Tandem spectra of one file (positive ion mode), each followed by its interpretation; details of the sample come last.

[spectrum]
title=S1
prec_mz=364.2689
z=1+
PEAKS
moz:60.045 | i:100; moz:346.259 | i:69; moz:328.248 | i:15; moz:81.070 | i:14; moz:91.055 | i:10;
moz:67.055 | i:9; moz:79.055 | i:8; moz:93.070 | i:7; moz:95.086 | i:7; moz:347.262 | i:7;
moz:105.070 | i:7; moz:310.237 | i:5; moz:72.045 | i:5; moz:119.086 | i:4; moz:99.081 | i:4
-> C18H38NO6+; most likely C18H37NO6 as [M+H]+. No structure assigned. Likely class: Pyrrolidines. (p = 0.99). Energy setting: 27.5.
Annotated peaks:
  60.045 = C2H6NO+
  67.055 = C5H7+
  72.045 = C3H6NO+
  79.055 = C6H7+
  81.070 = C6H9+
  91.055 = C7H7+
  93.070 = C7H9+
  95.086 = C7H11+
  99.081 = C6H11O+
  105.070 = C8H9+
  119.086 = C9H11+
  310.237 = C18H32NO3+ (3 H2O lost)
  328.248 = C18H34NO4+ (2 H2O lost)
  346.259 = C18H36NO5+ (H2O lost)

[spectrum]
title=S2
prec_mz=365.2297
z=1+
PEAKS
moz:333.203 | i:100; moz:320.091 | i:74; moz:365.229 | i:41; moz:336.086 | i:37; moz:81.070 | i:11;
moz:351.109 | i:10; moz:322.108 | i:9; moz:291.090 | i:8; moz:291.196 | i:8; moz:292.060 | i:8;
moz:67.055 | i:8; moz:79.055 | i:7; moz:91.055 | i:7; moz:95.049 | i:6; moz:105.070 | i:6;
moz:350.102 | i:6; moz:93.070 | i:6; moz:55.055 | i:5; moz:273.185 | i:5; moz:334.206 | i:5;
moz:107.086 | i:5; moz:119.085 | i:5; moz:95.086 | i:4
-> C19H34NaO5+; most likely C19H34O5 as [M+Na]+. No structure assigned. (p = 0.96). Energy setting: 27.5.
Annotated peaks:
  55.055 = C4H7+
  67.055 = C5H7+
  79.055 = C6H7+
  81.070 = C6H9+
  91.055 = C7H7+
  93.070 = C7H9+
  95.049 = C6H7O+
  95.086 = C7H11+
  105.070 = C8H9+
  107.086 = C8H11+
  119.085 = C9H11+
  273.185 = C18H25O2+ (CH9NaO3 lost)
  291.196 = C18H27O3+ (CH7NaO2 lost)
  333.203 = C18H30NaO4+ (CH4O lost)
  365.229 = C19H34NaO5+ precursor

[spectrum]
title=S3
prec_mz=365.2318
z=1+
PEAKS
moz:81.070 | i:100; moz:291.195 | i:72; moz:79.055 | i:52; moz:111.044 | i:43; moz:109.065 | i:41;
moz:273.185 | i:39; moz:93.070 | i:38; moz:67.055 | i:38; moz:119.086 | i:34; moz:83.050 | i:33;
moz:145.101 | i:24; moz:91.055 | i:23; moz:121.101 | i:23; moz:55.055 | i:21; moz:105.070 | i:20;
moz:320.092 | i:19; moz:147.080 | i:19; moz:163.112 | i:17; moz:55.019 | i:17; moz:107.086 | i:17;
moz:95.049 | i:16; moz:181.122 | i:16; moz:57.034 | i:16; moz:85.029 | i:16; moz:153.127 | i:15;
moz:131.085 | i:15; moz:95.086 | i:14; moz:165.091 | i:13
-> Composition C21H33O5+; not identified further. (p = 1.00). Energy setting: 27.5.
Annotated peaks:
  55.019 = C3H3O+
  55.055 = C4H7+
  57.034 = C3H5O+
  67.055 = C5H7+
  79.055 = C6H7+
  81.070 = C6H9+
  83.050 = C5H7O+
  85.029 = C4H5O2+
  91.055 = C7H7+
  93.070 = C7H9+
  95.049 = C6H7O+
  95.086 = C7H11+
  105.070 = C8H9+
  107.086 = C8H11+
  109.065 = C7H9O+
  111.044 = C6H7O2+
  119.086 = C9H11+
  121.101 = C9H13+
  131.085 = C10H11+
  145.101 = C11H13+
  147.080 = C10H11O+
  153.127 = C10H17O+
  163.112 = C11H15O+
  165.091 = C10H13O2+
  181.122 = C11H17O2+ (C10H16O3 lost)
  273.185 = C18H25O2+ (C3H8O3 lost)
  291.195 = C18H27O3+ (C3H6O2 lost)

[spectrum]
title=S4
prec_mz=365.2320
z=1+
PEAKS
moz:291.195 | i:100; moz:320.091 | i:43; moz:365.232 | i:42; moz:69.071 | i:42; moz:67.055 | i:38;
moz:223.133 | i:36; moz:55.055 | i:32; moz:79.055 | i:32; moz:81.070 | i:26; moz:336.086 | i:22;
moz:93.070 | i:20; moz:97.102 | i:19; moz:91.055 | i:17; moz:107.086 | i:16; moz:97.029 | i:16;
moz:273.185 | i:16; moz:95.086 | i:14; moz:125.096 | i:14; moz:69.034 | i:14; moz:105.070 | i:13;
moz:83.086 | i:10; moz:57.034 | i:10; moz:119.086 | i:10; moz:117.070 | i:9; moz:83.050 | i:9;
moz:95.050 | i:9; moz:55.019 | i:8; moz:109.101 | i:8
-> Composition C21H33O5+; not identified further. (p = 0.99). Energy setting: 27.5.
Annotated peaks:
  55.019 = C3H3O+
  55.055 = C4H7+
  57.034 = C3H5O+
  67.055 = C5H7+
  69.034 = C4H5O+
  69.071 = C5H9+
  79.055 = C6H7+
  81.070 = C6H9+
  83.050 = C5H7O+
  83.086 = C6H11+
  91.055 = C7H7+
  93.070 = C7H9+
  95.050 = C6H7O+
  95.086 = C7H11+
  97.029 = C5H5O2+
  97.102 = C7H13+
  105.070 = C8H9+
  107.086 = C8H11+
  109.101 = C8H13+
  117.070 = C9H9+
  119.086 = C9H11+
  125.096 = C8H13O+
  223.133 = C13H19O3+ (C8H14O2 lost)
  273.185 = C18H25O2+ (C3H8O3 lost)
  291.195 = C18H27O3+ (C3H6O2 lost)
  365.232 = C21H33O5+ precursor

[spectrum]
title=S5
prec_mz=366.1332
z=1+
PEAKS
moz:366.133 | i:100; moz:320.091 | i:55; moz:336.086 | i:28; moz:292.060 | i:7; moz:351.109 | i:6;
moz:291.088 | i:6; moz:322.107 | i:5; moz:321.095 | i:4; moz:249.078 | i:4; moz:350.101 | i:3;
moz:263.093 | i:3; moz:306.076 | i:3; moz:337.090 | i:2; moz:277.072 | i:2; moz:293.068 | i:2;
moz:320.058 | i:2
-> C21H20NO5+; most likely C21H19NO5 as [M+H]+. No structure assigned. (p = 0.82). Energy setting: 27.5.
Annotated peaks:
  291.088 = C18H13NO3+•
  292.060 = C17H10NO4+ (C4H10O lost)
  306.076 = C18H12NO4+ (C3H8O lost)
  320.091 = C19H14NO4+ (C2H6O lost)
  322.107 = C19H16NO4+ (C2H4O lost)
  336.086 = C19H14NO5+ (C2H6 lost)
  350.101 = C20H16NO5+ (CH4 lost)
  351.109 = C20H17NO5+•
  366.133 = C21H20NO5+ precursor

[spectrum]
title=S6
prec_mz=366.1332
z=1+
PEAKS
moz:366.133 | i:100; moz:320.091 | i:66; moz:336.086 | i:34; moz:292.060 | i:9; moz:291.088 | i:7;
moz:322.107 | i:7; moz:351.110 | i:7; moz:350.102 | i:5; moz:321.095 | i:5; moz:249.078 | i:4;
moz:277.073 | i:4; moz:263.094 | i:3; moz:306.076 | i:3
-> C21H20NO5+; most likely C21H19NO5 as [M+H]+. No structure assigned. (p = 0.82). Energy setting: 27.5.
Annotated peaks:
  291.088 = C18H13NO3+•
  292.060 = C17H10NO4+ (C4H10O lost)
  306.076 = C18H12NO4+ (C3H8O lost)
  320.091 = C19H14NO4+ (C2H6O lost)
  322.107 = C19H16NO4+ (C2H4O lost)
  336.086 = C19H14NO5+ (C2H6 lost)
  350.102 = C20H16NO5+ (CH4 lost)
  351.110 = C20H17NO5+•
  366.133 = C21H20NO5+ precursor

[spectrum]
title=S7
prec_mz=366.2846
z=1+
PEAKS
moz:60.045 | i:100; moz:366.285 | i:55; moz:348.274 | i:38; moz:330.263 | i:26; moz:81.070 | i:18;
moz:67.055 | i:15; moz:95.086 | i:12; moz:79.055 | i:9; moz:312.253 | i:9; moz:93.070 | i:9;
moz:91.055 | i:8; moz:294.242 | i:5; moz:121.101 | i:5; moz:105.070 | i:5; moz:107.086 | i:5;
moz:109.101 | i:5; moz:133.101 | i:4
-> C18H40NO6+; most likely C18H39NO6 as [M+H]+. No structure assigned. (p = 0.99). Energy setting: 27.5.
Annotated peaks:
  60.045 = C2H6NO+
  67.055 = C5H7+
  79.055 = C6H7+
  81.070 = C6H9+
  91.055 = C7H7+
  93.070 = C7H9+
  95.086 = C7H11+
  105.070 = C8H9+
  107.086 = C8H11+
  109.101 = C8H13+
  121.101 = C9H13+
  133.101 = C10H13+
  294.242 = C18H32NO2+ (H8O4 lost)
  312.253 = C18H34NO3+ (3 H2O lost)
  330.263 = C18H36NO4+ (2 H2O lost)
  348.274 = C18H38NO5+ (H2O lost)
  366.285 = C18H40NO6+ precursor

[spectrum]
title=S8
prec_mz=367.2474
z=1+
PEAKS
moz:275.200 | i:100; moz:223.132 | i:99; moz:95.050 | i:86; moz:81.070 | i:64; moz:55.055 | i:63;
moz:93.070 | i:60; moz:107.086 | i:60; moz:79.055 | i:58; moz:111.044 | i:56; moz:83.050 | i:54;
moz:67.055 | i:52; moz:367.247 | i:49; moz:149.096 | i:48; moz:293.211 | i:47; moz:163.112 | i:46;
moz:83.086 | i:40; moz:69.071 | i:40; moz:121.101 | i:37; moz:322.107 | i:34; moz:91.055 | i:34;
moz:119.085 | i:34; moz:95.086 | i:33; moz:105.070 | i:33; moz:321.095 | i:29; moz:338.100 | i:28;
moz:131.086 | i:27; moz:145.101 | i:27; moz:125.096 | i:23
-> Composition C21H35O5+; not identified further. (p = 0.99). Energy setting: 27.5.
Annotated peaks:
  55.055 = C4H7+
  67.055 = C5H7+
  69.071 = C5H9+
  79.055 = C6H7+
  81.070 = C6H9+
  83.050 = C5H7O+
  83.086 = C6H11+
  91.055 = C7H7+
  93.070 = C7H9+
  95.050 = C6H7O+
  95.086 = C7H11+
  105.070 = C8H9+
  107.086 = C8H11+
  111.044 = C6H7O2+
  119.085 = C9H11+
  121.101 = C9H13+
  125.096 = C8H13O+
  131.086 = C10H11+
  145.101 = C11H13+
  149.096 = C10H13O+
  163.112 = C11H15O+
  223.132 = C13H19O3+ (C8H16O2 lost)
  275.200 = C18H27O2+ (C3H8O3 lost)
  293.211 = C18H29O3+ (C3H6O2 lost)
  367.247 = C21H35O5+ precursor

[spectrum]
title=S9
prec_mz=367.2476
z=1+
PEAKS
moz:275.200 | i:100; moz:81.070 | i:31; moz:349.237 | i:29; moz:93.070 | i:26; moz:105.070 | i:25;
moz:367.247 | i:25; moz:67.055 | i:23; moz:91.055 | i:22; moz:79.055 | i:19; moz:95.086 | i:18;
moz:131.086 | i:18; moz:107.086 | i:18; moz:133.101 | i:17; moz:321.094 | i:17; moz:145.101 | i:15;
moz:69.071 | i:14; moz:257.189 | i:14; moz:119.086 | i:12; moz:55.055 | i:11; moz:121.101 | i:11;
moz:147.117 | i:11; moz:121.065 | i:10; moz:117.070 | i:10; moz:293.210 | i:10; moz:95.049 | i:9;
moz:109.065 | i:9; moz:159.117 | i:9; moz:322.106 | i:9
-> Composition C21H35O5+; not identified further. (p = 0.99). Energy setting: 27.5.
Annotated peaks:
  55.055 = C4H7+
  67.055 = C5H7+
  69.071 = C5H9+
  79.055 = C6H7+
  81.070 = C6H9+
  91.055 = C7H7+
  93.070 = C7H9+
  95.049 = C6H7O+
  95.086 = C7H11+
  105.070 = C8H9+
  107.086 = C8H11+
  109.065 = C7H9O+
  117.070 = C9H9+
  119.086 = C9H11+
  121.065 = C8H9O+
  121.101 = C9H13+
  131.086 = C10H11+
  133.101 = C10H13+
  145.101 = C11H13+
  147.117 = C11H15+
  159.117 = C12H15+
  257.189 = C18H25O+ (C3H10O4 lost)
  275.200 = C18H27O2+ (C3H8O3 lost)
  349.237 = C21H33O4+ (H2O lost)
  367.247 = C21H35O5+ precursor

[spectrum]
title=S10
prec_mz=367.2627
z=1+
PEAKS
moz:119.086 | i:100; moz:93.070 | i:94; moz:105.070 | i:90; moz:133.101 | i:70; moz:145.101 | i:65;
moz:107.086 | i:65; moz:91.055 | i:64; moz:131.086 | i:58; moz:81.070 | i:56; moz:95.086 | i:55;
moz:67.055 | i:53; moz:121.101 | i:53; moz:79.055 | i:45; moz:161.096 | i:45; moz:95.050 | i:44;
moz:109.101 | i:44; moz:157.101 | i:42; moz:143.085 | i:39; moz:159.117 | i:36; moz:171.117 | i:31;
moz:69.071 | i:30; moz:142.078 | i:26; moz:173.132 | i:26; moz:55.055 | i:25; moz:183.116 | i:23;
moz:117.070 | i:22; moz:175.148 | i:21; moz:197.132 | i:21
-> Composition C25H35O2+; not identified further. Likely class: Prenol lipids. (p = 0.99). Energy setting: 27.5.
Annotated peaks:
  55.055 = C4H7+
  67.055 = C5H7+
  69.071 = C5H9+
  79.055 = C6H7+
  81.070 = C6H9+
  91.055 = C7H7+
  93.070 = C7H9+
  95.050 = C6H7O+
  95.086 = C7H11+
  105.070 = C8H9+
  107.086 = C8H11+
  109.101 = C8H13+
  117.070 = C9H9+
  119.086 = C9H11+
  121.101 = C9H13+
  131.086 = C10H11+
  133.101 = C10H13+
  142.078 = C11H10+•
  143.085 = C11H11+
  145.101 = C11H13+
  157.101 = C12H13+
  159.117 = C12H15+
  161.096 = C11H13O+
  171.117 = C13H15+ (C12H20O2 lost)
  173.132 = C13H17+ (C12H18O2 lost)
  175.148 = C13H19+ (C12H16O2 lost)
  183.116 = C14H15+ (C11H20O2 lost)
  197.132 = C15H17+ (C10H18O2 lost)

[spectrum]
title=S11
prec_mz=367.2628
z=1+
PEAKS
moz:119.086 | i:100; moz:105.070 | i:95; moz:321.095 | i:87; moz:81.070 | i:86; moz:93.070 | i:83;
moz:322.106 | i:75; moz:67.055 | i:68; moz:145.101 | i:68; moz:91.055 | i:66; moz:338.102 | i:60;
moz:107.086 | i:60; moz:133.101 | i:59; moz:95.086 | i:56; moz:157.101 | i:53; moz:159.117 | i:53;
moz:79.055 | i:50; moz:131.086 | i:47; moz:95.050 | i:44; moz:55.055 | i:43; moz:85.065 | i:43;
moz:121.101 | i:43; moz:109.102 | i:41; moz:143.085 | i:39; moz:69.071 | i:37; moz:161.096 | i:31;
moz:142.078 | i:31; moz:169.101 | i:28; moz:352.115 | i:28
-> Composition C25H35O2+; not identified further. (p = 0.99). Energy setting: 27.5.
Possible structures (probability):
  CC(C=O)=CC=CC=C(C)C=CC=C(C)C=CC1C(C)=CC(O)CC1(C)C as [M+H]+ 19%
  CC(C=O)=CC=CC=C(C)C=CC=C(C)C=CC1(O)C(C)(C)CCCC1(C)O as [M+H-H2O]+ 8%
  none of these 73%
Annotated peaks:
  55.055 = C4H7+
  67.055 = C5H7+
  69.071 = C5H9+
  79.055 = C6H7+
  81.070 = C6H9+
  85.065 = C5H9O+
  91.055 = C7H7+
  93.070 = C7H9+
  95.050 = C6H7O+
  95.086 = C7H11+
  105.070 = C8H9+
  107.086 = C8H11+
  109.102 = C8H13+
  119.086 = C9H11+
  121.101 = C9H13+
  131.086 = C10H11+
  133.101 = C10H13+
  142.078 = C11H10+•
  143.085 = C11H11+
  145.101 = C11H13+
  157.101 = C12H13+
  159.117 = C12H15+
  161.096 = C11H13O+
  169.101 = C13H13+ (C12H22O2 lost)

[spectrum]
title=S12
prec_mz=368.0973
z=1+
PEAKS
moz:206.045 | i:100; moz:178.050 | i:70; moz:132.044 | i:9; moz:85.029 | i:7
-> Composition C16H18NO9+; not identified further. (p = 1.00). Energy setting: 27.5.
Annotated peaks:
  85.029 = C4H5O2+
  132.044 = C8H6NO+
  178.050 = C9H8NO3+ (C7H10O6 lost)
  206.045 = C10H8NO4+ (C6H10O5 lost)

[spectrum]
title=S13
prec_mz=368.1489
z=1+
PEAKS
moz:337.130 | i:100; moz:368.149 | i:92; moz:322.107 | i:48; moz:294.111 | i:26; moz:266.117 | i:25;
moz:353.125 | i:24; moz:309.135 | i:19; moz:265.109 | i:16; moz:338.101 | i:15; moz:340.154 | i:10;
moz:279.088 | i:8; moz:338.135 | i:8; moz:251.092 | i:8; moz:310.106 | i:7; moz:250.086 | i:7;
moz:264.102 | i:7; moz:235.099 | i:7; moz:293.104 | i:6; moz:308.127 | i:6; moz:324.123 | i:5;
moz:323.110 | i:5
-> C21H22NO5+; most likely C21H21NO5 as [M+H]+. No structure assigned. (p = 0.91). Energy setting: 27.5.
Possible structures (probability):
  6-Formyl-1,2,9,10-tetramethoxy-6a,7-dehydroaporphine, COc1cc2cc3c4c(cc(OC)c(OC)c4c2cc1OC)CCN3C=O as [M+H]+ 42%
  Polycarpine, COc1cc2c(cc1OC)C(=Cc1ccc(OC)c(OC)c1O)N(C=O)CC2 as [M+H-H2O]+ 21%
  none of these 37%
Annotated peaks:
  250.086 = C16H12NO2+ (C5H10O3 lost)
  251.092 = C13H15O5+ (C8H7N lost)
  264.102 = C17H14NO2+ (C4H8O3 lost)
  265.109 = C17H15NO2+•
  266.117 = C17H16NO2+ (C4H6O3 lost)
  308.127 = C19H18NO3+ (C2H4O2 lost)
  310.106 = C18H16NO4+ (C3H6O lost)
  322.107 = C19H16NO4+ (C2H6O lost)
  324.123 = C19H18NO4+ (C2H4O lost)
  337.130 = C20H19NO4+•
  340.154 = C20H22NO4+ (CO lost)
  353.125 = C20H19NO5+•
  368.149 = C21H22NO5+ precursor

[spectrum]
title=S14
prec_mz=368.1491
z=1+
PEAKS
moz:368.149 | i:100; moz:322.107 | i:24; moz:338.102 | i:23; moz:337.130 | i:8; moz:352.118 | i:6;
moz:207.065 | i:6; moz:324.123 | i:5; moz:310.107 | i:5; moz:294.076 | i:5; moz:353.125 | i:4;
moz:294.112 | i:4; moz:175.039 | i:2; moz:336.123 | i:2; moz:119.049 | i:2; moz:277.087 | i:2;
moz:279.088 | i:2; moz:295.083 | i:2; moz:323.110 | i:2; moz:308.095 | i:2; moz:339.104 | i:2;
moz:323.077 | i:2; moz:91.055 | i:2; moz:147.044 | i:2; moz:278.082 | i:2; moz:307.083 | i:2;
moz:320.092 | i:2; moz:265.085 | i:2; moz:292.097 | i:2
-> Composition C21H22NO5+; not identified further. (p = 1.00). Energy setting: 27.5.
Annotated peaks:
  91.055 = C7H7+
  119.049 = C8H7O+
  147.044 = C9H7O2+
  175.039 = C10H7O3+ (C11H15NO2 lost)
  207.065 = C11H11O4+ (C10H11NO lost)
  277.087 = C18H13O3+ (C3H9NO2 lost)
  278.082 = C17H12NO3+ (C4H10O2 lost)
  292.097 = C18H14NO3+ (C3H8O2 lost)
  294.076 = C17H12NO4+ (C4H10O lost)
  294.112 = C18H16NO3+ (C3H6O2 lost)
  310.107 = C18H16NO4+ (C3H6O lost)
  320.092 = C19H14NO4+ (C2H8O lost)
  322.107 = C19H16NO4+ (C2H6O lost)
  324.123 = C19H18NO4+ (C2H4O lost)
  336.123 = C20H18NO4+ (CH4O lost)
  337.130 = C20H19NO4+•
  338.102 = C19H16NO5+ (C2H6 lost)
  352.118 = C20H18NO5+ (CH4 lost)
  353.125 = C20H19NO5+•
  368.149 = C21H22NO5+ precursor

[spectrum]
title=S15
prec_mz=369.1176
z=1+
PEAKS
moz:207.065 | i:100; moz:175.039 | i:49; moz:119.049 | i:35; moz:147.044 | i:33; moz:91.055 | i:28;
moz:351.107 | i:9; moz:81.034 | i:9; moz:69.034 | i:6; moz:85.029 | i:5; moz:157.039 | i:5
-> Composition C17H21O9+; not identified further. (p = 1.00). Energy setting: 27.5.
Possible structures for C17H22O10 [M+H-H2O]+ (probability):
  COc1cc(C=CC(=O)OC2C(O)C(O)OC(CO)C2O)cc(OC)c1O 6%
  Sinapoylhexoside, COc1cc(C=CC(=O)OC2OC(CO)C(O)C(O)C2O)cc(OC)c1O 5%
  COc1cc(C=CC(=O)OCC2OC(O)C(O)C(O)C2O)cc(OC)c1O 4%
  none of these 85%
Annotated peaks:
  69.034 = C4H5O+
  81.034 = C5H5O+
  85.029 = C4H5O2+
  91.055 = C7H7+
  119.049 = C8H7O+
  147.044 = C9H7O2+
  175.039 = C10H7O3+ (C7H14O6 lost)
  207.065 = C11H11O4+ (C6H10O5 lost)
  351.107 = C17H19O8+ (H2O lost)

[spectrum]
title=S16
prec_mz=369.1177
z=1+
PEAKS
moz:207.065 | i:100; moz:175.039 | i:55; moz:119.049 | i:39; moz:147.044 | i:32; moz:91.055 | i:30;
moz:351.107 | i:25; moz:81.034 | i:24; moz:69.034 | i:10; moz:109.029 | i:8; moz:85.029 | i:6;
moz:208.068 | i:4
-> Composition C17H21O9+; not identified further. Likely class: Cinnamic acids and derivatives. (p = 1.00). Energy setting: 27.5.
Annotated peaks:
  69.034 = C4H5O+
  81.034 = C5H5O+
  85.029 = C4H5O2+
  91.055 = C7H7+
  109.029 = C6H5O2+
  119.049 = C8H7O+
  147.044 = C9H7O2+
  175.039 = C10H7O3+ (C7H14O6 lost)
  207.065 = C11H11O4+ (C6H10O5 lost)
  351.107 = C17H19O8+ (H2O lost)

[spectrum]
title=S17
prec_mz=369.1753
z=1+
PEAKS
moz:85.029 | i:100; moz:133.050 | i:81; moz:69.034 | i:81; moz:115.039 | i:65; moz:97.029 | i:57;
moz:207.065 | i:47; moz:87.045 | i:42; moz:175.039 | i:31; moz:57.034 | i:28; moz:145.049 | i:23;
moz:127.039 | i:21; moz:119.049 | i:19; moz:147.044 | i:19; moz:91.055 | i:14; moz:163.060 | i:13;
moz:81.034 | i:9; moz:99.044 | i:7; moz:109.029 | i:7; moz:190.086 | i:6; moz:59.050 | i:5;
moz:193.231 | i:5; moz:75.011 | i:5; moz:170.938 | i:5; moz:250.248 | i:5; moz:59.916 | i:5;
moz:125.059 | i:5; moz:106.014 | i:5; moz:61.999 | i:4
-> C15H29O10+; most likely C15H28O10 as [M+H]+. No structure assigned. (p = 0.96). Energy setting: 27.5.
Annotated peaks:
  57.034 = C3H5O+
  59.050 = C3H7O+
  69.034 = C4H5O+
  81.034 = C5H5O+
  85.029 = C4H5O2+
  87.045 = C4H7O2+
  91.055 = C7H7+
  97.029 = C5H5O2+
  99.044 = C5H7O2+
  109.029 = C6H5O2+
  115.039 = C5H7O3+
  119.049 = C8H7O+
  125.059 = C7H9O2+
  127.039 = C6H7O3+
  133.050 = C5H9O4+
  145.049 = C6H9O4+
  147.044 = C9H7O2+
  163.060 = C6H11O5+
  175.039 = C10H7O3+ (C5H22O7 lost)

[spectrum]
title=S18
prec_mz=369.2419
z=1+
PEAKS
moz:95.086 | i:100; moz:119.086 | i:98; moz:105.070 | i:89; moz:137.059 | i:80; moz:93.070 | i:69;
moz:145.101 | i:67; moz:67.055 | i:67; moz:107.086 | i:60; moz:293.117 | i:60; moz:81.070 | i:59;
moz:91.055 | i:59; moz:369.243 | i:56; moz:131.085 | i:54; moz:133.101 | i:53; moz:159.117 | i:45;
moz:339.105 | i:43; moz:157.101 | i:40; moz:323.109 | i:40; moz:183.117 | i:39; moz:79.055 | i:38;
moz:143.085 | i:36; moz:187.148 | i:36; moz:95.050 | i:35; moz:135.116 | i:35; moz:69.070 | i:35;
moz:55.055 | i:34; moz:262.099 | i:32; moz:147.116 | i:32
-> Composition C24H33O3+; not identified further. (p = 1.00). Energy setting: 27.5.
Annotated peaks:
  55.055 = C4H7+
  67.055 = C5H7+
  69.070 = C5H9+
  79.055 = C6H7+
  81.070 = C6H9+
  91.055 = C7H7+
  93.070 = C7H9+
  95.050 = C6H7O+
  95.086 = C7H11+
  105.070 = C8H9+
  107.086 = C8H11+
  119.086 = C9H11+
  131.085 = C10H11+
  133.101 = C10H13+
  135.116 = C10H15+
  137.059 = C8H9O2+
  143.085 = C11H11+
  145.101 = C11H13+
  147.116 = C11H15+
  157.101 = C12H13+
  159.117 = C12H15+
  183.117 = C14H15+ (C10H18O3 lost)
  187.148 = C14H19+ (C10H14O3 lost)
  369.243 = C24H33O3+ precursor

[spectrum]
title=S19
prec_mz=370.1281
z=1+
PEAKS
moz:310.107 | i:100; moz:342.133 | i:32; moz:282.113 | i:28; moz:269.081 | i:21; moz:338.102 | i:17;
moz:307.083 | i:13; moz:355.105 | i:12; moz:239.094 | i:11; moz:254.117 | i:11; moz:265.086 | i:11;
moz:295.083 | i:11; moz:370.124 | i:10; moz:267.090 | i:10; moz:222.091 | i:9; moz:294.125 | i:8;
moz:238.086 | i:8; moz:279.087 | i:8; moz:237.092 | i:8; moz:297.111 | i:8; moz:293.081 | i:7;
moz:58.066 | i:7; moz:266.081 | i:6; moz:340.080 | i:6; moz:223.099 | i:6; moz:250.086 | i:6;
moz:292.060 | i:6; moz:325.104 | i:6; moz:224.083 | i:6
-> C20H20NO6+; most likely C20H19NO6 as [M+H]+. No structure assigned. (p = 0.72). Energy setting: 27.5.
Annotated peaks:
  58.066 = C3H8N+
  222.091 = C15H12NO+ (C5H8O5 lost)
  237.092 = C16H13O2+ (C4H7NO4 lost)
  238.086 = C15H12NO2+ (C5H8O4 lost)
  239.094 = C15H13NO2+•
  250.086 = C16H12NO2+ (C4H8O4 lost)
  254.117 = C16H16NO2+ (C4H4O4 lost)
  265.086 = C17H13O3+ (C3H7NO3 lost)
  266.081 = C16H12NO3+ (C4H8O3 lost)
  267.090 = C16H13NO3+•
  269.081 = C16H13O4+ (C4H7NO2 lost)
  279.087 = C14H15O6+ (C6H5N lost)
  282.113 = C17H16NO3+ (C3H4O3 lost)
  292.060 = C17H10NO4+ (C3H10O2 lost)
  293.081 = C18H13O4+ (C2H7NO2 lost)
  297.111 = C18H17O4+ (C2H3NO2 lost)
  307.083 = C18H13NO4+•
  310.107 = C18H16NO4+ (C2H4O2 lost)
  338.102 = C19H16NO5+ (CH4O lost)
  340.080 = C18H14NO6+ (C2H6 lost)
  342.133 = C19H20NO5+ (CO lost)
  355.105 = C19H17NO6+•

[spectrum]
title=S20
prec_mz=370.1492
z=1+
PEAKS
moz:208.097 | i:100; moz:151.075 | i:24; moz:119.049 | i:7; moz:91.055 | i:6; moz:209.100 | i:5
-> Composition C17H24NO8+; not identified further. Likely class: Isoquinolines and derivatives. (p = 0.99). Energy setting: 27.5.
Annotated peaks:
  91.055 = C7H7+
  119.049 = C8H7O+
  151.075 = C9H11O2+
  208.097 = C11H14NO3+ (C6H10O5 lost)

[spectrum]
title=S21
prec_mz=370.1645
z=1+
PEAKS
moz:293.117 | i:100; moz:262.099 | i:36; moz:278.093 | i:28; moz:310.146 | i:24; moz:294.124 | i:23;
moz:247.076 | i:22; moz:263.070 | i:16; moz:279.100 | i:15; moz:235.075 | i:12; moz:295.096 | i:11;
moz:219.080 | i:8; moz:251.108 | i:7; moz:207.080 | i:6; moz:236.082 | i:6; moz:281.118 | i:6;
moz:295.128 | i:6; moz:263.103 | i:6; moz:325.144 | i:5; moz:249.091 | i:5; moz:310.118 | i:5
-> Composition C21H24NO5+; not identified further. (p = 0.99). Energy setting: 27.5.
Annotated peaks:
  207.080 = C15H11O+ (C6H13NO4 lost)
  219.080 = C16H11O+ (C5H13NO4 lost)
  235.075 = C16H11O2+ (C5H13NO3 lost)
  249.091 = C17H13O2+ (C4H11NO3 lost)
  251.108 = C17H15O2+ (C4H9NO3 lost)
  262.099 = C18H14O2+•
  278.093 = C18H14O3+•
  281.118 = C18H17O3+ (C3H7NO2 lost)
  293.117 = C19H17O3+ (C2H7NO2 lost)
  295.096 = C18H15O4+ (C3H9NO lost)
  325.144 = C20H21O4+ (CH3NO lost)

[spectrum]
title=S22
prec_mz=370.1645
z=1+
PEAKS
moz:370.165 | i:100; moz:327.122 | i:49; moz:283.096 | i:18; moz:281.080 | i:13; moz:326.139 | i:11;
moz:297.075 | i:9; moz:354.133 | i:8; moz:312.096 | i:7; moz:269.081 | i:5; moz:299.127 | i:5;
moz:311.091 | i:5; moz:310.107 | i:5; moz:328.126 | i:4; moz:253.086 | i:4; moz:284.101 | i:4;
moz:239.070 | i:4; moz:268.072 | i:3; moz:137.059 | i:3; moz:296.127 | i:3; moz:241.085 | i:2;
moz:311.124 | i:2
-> Formula only (level 4): ion C21H24NO5+; adduct uncertain. Energy setting: 27.5.
Annotated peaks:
  137.059 = C8H9O2+
  239.070 = C15H11O3+ (C6H13NO2 lost)
  253.086 = C16H13O3+ (C5H11NO2 lost)
  269.081 = C16H13O4+ (C5H11NO lost)
  281.080 = C17H13O4+ (C4H11NO lost)
  283.096 = C17H15O4+ (C4H9NO lost)
  296.127 = C18H18NO3+ (C3H6O2 lost)
  297.075 = C17H13O5+ (C4H11N lost)
  299.127 = C18H19O4+ (C3H5NO lost)
  310.107 = C18H16NO4+ (C3H8O lost)
  311.091 = C18H15O5+ (C3H9N lost)
  326.139 = C19H20NO4+ (C2H4O lost)
  327.122 = C19H19O5+ (C2H5N lost)
  354.133 = C20H20NO5+ (CH4 lost)
  370.165 = C21H24NO5+ precursor

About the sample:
Study organism: Aconitum carmichaelii
MS platform: Q Exactive
Study: Reference metabolome of Aconitum carmichaelii, several tissues, redundant spectra removed
